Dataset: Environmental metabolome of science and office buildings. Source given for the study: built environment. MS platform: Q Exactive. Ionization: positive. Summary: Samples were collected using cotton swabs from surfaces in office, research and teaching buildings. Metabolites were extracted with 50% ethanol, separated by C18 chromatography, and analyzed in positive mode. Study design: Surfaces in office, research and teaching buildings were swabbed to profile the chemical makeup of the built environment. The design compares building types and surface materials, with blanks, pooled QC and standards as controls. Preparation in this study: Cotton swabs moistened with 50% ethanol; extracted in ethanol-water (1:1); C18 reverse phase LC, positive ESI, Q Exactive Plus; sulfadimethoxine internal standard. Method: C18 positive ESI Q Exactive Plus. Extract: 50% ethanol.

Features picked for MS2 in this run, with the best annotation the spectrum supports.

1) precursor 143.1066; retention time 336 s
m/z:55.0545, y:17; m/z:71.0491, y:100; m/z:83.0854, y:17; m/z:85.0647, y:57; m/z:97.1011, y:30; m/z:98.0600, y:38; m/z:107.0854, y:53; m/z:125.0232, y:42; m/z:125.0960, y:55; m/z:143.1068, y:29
Ion formula C8H15O2+; adduct and structure open. Estimated probability 1.00.
Annotated peaks: 55.0545 C4H7+ loss of C4H8O2; 71.0491 C4H7O+ loss of C4H8O; 83.0854 C6H11+ loss of C2H4O2; 85.0647 C5H9O+ loss of C3H6O; 97.1011 C7H13+ loss of CH2O2; 107.0854 C8H11+ loss of 2 H2O; 143.1068 C8H15O2+ (precursor)

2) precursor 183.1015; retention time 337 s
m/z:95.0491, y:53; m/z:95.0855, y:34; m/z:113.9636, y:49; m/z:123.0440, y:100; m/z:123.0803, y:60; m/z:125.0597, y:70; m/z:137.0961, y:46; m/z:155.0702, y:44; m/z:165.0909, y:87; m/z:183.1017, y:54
Ion formula C10H15O3+; adduct and structure open. Estimated probability 1.00.
Annotated peaks: 95.0491 C6H7O+ loss of C4H8O2; 95.0855 C7H11+ loss of C3H4O3; 123.0440 C7H7O2+ loss of C3H8O; 123.0803 C8H11O+ loss of C2H4O2; 125.0597 C7H9O2+ loss of C3H6O; 137.0961 C9H13O+ loss of CH2O2; 155.0702 C8H11O3+ loss of C2H4; 165.0909 C10H13O2+ loss of H2O; 183.1017 C10H15O3+ (precursor)

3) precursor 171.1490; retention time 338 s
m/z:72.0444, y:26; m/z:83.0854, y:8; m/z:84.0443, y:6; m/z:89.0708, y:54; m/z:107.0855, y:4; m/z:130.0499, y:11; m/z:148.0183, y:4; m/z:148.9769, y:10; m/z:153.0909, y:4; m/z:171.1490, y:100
Ion C9H19N2O+, likely [M+H]+ of C9H18N2O; structure open. Estimated probability 0.91.
Ranked candidates for C9H18N2O [M+H]+: 3-Cyclohexyl-1,1-dimethylurea, CN(C)C(=O)NC1CCCCC1 (0.14); none of these (0.86)
Annotated peaks: 72.0444 C3H6NO+ loss of C6H13N; 83.0854 C6H11+ loss of C3H8N2O; 84.0443 C4H6NO+ loss of C5H13N; 89.0708 C3H9N2O+ loss of C6H10; 107.0855 C8H11+ loss of CH8N2O; 171.1490 C9H19N2O+ (precursor)

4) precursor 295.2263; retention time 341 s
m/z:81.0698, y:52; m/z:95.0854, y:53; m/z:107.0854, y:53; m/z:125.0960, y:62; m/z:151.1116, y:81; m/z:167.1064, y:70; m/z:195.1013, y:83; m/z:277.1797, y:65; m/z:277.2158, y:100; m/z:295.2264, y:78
Ion formula C18H31O3+; adduct and structure open. Estimated probability 1.00.
Annotated peaks: 81.0698 C6H9+; 95.0854 C7H11+; 107.0854 C8H11+ loss of C10H20O3; 151.1116 C10H15O+ loss of C8H16O2; 167.1064 C10H15O2+ loss of C8H16O; 195.1013 C11H15O3+ loss of C7H16; 277.2158 C18H29O2+ loss of H2O; 295.2264 C18H31O3+ (precursor)

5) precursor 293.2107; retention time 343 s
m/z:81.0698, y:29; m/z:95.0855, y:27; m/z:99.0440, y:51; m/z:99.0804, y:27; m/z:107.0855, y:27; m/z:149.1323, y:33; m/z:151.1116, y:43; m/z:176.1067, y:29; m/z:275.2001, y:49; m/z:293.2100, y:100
Ion formula C18H29O3+; adduct and structure open. Estimated probability 1.00.
Annotated peaks: 81.0698 C6H9+; 95.0855 C7H11+ loss of C11H18O3; 99.0440 C5H7O2+ loss of C13H22O; 99.0804 C6H11O+ loss of C12H18O2; 107.0855 C8H11+ loss of C10H18O3; 149.1323 C11H17+ loss of C7H12O3; 151.1116 C10H15O+ loss of C8H14O2; 275.2001 C18H27O2+ loss of H2O; 293.2100 C18H29O3+ (precursor)

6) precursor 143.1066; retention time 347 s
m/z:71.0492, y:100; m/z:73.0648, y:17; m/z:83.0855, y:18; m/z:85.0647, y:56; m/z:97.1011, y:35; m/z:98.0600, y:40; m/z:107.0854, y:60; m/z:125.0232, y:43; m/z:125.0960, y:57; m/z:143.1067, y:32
Ion formula C8H15O2+; adduct and structure open. Estimated probability 1.00.
Annotated peaks: 71.0492 C4H7O+ loss of C4H8O; 73.0648 C4H9O+ loss of C4H6O; 83.0855 C6H11+ loss of C2H4O2; 85.0647 C5H9O+ loss of C3H6O; 97.1011 C7H13+ loss of CH2O2; 107.0854 C8H11+ loss of 2 H2O; 143.1067 C8H15O2+ (precursor)

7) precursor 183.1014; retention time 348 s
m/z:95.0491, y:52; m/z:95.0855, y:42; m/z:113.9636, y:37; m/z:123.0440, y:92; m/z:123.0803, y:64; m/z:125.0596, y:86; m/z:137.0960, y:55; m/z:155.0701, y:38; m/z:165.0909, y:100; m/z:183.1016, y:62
Ion formula C10H15O3+; adduct and structure open. Estimated probability 1.00.
Annotated peaks: 95.0491 C6H7O+ loss of C4H8O2; 95.0855 C7H11+ loss of C3H4O3; 123.0440 C7H7O2+ loss of C3H8O; 123.0803 C8H11O+ loss of C2H4O2; 125.0596 C7H9O2+ loss of C3H6O; 137.0960 C9H13O+ loss of CH2O2; 155.0701 C8H11O3+ loss of C2H4; 165.0909 C10H13O2+ loss of H2O; 183.1016 C10H15O3+ (precursor)

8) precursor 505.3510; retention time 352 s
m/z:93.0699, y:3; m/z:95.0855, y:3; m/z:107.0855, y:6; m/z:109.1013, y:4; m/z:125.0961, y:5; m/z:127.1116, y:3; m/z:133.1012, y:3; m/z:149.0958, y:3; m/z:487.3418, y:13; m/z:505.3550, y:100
Ion formula C30H49O6+; adduct and structure open. Another ion of the same compound would help confirm this. Estimated probability 0.97.
Annotated peaks: 93.0699 C7H9+; 95.0855 C7H11+; 107.0855 C8H11+; 109.1013 C8H13+; 127.1116 C8H15O+; 133.1012 C10H13+; 149.0958 C10H13O+; 487.3418 C30H47O5+ loss of H2O; 505.3550 C30H49O6+ (precursor)

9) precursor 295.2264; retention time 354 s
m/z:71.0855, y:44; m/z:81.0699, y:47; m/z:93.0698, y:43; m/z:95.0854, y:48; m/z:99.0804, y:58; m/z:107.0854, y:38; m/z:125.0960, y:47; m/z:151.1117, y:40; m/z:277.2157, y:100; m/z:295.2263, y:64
Ion formula C18H31O3+; adduct and structure open. Estimated probability 1.00.
Annotated peaks: 71.0855 C5H11+; 81.0699 C6H9+; 93.0698 C7H9+; 95.0854 C7H11+; 99.0804 C6H11O+ loss of C12H20O2; 107.0854 C8H11+ loss of C10H20O3; 151.1117 C10H15O+ loss of C8H16O2; 277.2157 C18H29O2+ loss of H2O; 295.2263 C18H31O3+ (precursor)

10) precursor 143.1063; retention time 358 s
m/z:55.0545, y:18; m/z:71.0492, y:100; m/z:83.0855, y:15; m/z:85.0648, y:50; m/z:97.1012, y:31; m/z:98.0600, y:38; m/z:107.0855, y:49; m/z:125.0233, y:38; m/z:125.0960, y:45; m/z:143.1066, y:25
Ion formula C8H15O2+; adduct and structure open. Estimated probability 1.00.
Annotated peaks: 55.0545 C4H7+ loss of C4H8O2; 71.0492 C4H7O+ loss of C4H8O; 83.0855 C6H11+ loss of C2H4O2; 85.0648 C5H9O+ loss of C3H6O; 97.1012 C7H13+ loss of CH2O2; 107.0855 C8H11+ loss of 2 H2O; 143.1066 C8H15O2+ (precursor)

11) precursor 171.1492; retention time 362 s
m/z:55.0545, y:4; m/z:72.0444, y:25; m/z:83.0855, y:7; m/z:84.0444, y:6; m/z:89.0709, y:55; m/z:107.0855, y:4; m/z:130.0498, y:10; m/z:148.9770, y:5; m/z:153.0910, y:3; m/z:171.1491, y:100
Ion C9H19N2O+, likely [M+H]+ of C9H18N2O; structure open. Estimated probability 0.92.
Ranked candidates for C9H18N2O [M+H]+: 3-Cyclohexyl-1,1-dimethylurea, CN(C)C(=O)NC1CCCCC1 (0.14); none of these (0.86)
Annotated peaks: 55.0545 C4H7+ loss of C5H12N2O; 72.0444 C3H6NO+ loss of C6H13N; 83.0855 C6H11+ loss of C3H8N2O; 84.0444 C4H6NO+ loss of C5H13N; 89.0709 C3H9N2O+ loss of C6H10; 107.0855 C8H11+ loss of CH8N2O; 171.1491 C9H19N2O+ (precursor)

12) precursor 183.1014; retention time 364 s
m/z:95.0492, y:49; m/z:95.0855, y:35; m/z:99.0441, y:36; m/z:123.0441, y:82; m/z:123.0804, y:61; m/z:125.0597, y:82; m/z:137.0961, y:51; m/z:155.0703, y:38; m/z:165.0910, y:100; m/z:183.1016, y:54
Ion formula C10H15O3+; adduct and structure open. Estimated probability 1.00.
Annotated peaks: 95.0492 C6H7O+ loss of C4H8O2; 95.0855 C7H11+ loss of C3H4O3; 99.0441 C5H7O2+ loss of C5H8O; 123.0441 C7H7O2+ loss of C3H8O; 123.0804 C8H11O+ loss of C2H4O2; 125.0597 C7H9O2+ loss of C3H6O; 137.0961 C9H13O+ loss of CH2O2; 155.0703 C8H11O3+ loss of C2H4; 165.0910 C10H13O2+ loss of H2O; 183.1016 C10H15O3+ (precursor)
